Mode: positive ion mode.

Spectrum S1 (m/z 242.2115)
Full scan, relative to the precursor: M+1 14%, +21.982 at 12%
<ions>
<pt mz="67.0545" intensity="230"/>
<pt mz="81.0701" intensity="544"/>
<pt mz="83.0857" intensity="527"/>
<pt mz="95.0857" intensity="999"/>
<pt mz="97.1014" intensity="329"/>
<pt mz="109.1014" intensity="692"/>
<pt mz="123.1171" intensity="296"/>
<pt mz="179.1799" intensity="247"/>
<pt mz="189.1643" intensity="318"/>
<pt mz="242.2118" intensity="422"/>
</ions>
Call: Fragment formulas: 109.1014 C8H13+, 95.0857 C7H11+. Composition C14H28NO2+; not identified further. Observed at 7.4 min. Energy setting: 40.

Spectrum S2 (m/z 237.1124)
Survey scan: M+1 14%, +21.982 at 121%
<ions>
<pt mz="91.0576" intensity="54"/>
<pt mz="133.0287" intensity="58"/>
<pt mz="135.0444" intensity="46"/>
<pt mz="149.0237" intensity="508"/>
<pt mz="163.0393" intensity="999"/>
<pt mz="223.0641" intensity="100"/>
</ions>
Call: Assigned ions: 163.0393 C9H7O3+, 149.0237 C8H5O3+, 135.0444 C8H7O2+, 133.0287 C8H5O2+. Composition C13H17O4+; not identified further. Observed at 7.6 min. Energy setting: 40.

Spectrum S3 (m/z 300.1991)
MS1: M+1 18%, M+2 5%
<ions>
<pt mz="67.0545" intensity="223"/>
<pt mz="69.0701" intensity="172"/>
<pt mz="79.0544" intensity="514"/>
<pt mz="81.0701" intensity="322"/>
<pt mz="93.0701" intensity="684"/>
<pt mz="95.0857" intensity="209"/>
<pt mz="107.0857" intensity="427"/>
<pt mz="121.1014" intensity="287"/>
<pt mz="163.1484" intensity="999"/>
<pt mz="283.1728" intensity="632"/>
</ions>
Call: Fragments: 283.1728 C16H27O2S+, 163.1484 C12H19+, 93.0701 C7H9+, 79.0544 C6H7+. Composition C16H30NO2S+; not identified further. Observed at 7.6 min. Energy setting: 40.

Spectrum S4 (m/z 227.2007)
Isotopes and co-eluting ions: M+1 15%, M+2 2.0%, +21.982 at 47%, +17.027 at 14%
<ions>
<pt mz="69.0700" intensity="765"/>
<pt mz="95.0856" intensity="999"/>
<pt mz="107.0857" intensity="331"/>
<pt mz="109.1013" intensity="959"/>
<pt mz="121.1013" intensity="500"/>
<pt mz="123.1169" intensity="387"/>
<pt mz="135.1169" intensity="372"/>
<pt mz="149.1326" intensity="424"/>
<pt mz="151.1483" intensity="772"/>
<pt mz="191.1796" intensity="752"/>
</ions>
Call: Peaks explained: 151.1483 C11H19+, 109.1013 C8H13+, 95.0856 C7H11+, 69.0700 C5H9+. C14H27O2+; most likely C14H26O2 as [M+H]+. No structure assigned. Observed at 7.6 min. Energy setting: 40.

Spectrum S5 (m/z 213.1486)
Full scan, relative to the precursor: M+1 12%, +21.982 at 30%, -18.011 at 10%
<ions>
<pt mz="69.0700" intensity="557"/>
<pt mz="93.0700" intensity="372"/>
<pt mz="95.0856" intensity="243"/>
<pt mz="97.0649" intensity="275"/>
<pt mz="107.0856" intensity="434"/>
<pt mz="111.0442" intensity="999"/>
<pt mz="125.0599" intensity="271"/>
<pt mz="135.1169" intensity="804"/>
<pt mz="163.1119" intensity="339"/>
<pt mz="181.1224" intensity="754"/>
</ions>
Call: Main product ions: 181.1224 C11H17O2+, 135.1169 C10H15+, 111.0442 C6H7O2+, 69.0700 C5H9+. C12H21O3+; most likely C12H20O3 as [M+H]+. No structure assigned. Observed at 7.7 min. Energy setting: 40.

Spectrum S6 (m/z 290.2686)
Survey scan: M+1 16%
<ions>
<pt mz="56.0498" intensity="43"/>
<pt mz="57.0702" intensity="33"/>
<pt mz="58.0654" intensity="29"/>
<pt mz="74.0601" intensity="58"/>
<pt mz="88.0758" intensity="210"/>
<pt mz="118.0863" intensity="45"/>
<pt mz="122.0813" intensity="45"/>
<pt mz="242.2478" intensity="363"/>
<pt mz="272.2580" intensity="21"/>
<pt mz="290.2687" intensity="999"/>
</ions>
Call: Peaks explained: 242.2478 C15H32NO+, 88.0758 C4H10NO+. C16H36NO3+; most likely C16H35NO3 as [M+H]+. No structure assigned. Observed at 7.7 min. Energy setting: 40.
Structure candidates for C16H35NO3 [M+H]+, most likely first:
- 0.49 N,N-bis(2-hydroxyethyl)dodecan-1-amine oxide, CCCCCCCCCCCC[N+]([O-])(CCO)CCO
- 0.51 none of these

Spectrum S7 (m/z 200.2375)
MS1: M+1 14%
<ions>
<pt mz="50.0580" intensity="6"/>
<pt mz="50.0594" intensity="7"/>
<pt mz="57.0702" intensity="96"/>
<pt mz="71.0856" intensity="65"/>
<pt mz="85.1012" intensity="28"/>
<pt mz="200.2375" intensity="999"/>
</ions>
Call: Peaks explained: 85.1012 C6H13+, 71.0856 C5H11+, 57.0702 C4H9+. Composition C13H30N+; not identified further. Observed at 7.7 min. Energy setting: 40.

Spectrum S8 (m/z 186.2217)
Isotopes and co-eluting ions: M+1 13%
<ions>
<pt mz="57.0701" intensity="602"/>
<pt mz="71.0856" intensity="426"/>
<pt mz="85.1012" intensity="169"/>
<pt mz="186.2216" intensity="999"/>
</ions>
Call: Fragments: 71.0856 C5H11+, 57.0701 C4H9+. Composition C12H28N+; not identified further. Class: Organonitrogen compounds. Observed at 7.7 min. Energy setting: 40.

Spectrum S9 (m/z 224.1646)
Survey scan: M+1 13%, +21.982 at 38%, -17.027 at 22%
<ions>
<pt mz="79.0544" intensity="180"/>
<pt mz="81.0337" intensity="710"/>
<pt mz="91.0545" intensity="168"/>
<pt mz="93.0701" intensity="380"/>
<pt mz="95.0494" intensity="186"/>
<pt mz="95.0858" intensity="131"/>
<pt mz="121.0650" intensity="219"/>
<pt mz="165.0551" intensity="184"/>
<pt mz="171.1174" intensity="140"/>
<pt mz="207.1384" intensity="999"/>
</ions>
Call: Fragments: 207.1384 C13H19O2+, 81.0337 C5H5O+. Ion formula probably C13H22NO2+. Observed at 7.7 min. Energy setting: 40.

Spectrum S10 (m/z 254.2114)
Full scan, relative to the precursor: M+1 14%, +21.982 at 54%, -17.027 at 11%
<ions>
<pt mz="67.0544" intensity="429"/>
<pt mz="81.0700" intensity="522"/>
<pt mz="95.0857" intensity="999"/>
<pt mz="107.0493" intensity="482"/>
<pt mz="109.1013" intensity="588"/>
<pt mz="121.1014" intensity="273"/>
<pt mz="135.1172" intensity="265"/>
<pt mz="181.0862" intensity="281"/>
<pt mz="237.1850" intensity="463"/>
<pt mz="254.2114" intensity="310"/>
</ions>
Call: Fragments: 237.1850 C15H25O2+, 109.1013 C8H13+, 107.0493 C7H7O+, 95.0857 C7H11+, 81.0700 C6H9+, 67.0544 C5H7+. Composition C15H28NO2+; not identified further. Observed at 7.8 min. Energy setting: 40.

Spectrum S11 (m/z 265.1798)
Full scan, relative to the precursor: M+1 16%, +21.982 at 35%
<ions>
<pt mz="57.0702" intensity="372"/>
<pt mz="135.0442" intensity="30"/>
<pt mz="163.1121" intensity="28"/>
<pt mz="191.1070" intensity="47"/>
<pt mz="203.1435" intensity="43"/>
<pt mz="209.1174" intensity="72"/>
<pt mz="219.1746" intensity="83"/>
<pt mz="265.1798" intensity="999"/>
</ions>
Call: Assigned ions: 219.1746 C15H23O+, 209.1174 C12H17O3+, 57.0702 C4H9+. Composition C16H25O3+; not identified further. Observed at 7.8 min. Energy setting: 40.

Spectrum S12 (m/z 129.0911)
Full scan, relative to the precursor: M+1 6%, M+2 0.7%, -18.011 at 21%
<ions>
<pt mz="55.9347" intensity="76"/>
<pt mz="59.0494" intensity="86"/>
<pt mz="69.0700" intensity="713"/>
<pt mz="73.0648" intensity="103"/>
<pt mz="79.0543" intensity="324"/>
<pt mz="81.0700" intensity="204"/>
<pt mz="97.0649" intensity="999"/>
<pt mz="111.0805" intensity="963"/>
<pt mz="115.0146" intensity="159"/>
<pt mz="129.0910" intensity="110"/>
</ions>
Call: Assigned ions: 111.0805 C7H11O+, 97.0649 C6H9O+. C7H13O2+; most likely C7H12O2 as [M+H]+. No structure assigned. Observed at 7.9 min. Energy setting: 40.
Structure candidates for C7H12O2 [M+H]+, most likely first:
- 0.04 2-methoxycyclohexanone, COC1CCCCC1=O
- 0.03 4-methoxy-4-methylpent-1-en-3-one, C=CC(=O)C(C)(C)OC
- 0.03 2-methoxy-2,4-dimethylcyclobutan-1-one, COC1(C)CC(C)C1=O
- 0.90 none of these

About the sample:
Organism: Mus musculus
Instrument: Thermo Q Exactive HF hybrid Orbitrap
Study design: Metabolomics of mouse brown adipose tissue after two days of cold exposure compared with room-temperature controls. The design asks how acute cold changes the brown fat metabolome in wild-type mice.
Material: brown adipose tissue
Treatment: cold exposure 4 C
Method: positive mode, BEH C18
Time: 2 days
Genotype: wild type
Data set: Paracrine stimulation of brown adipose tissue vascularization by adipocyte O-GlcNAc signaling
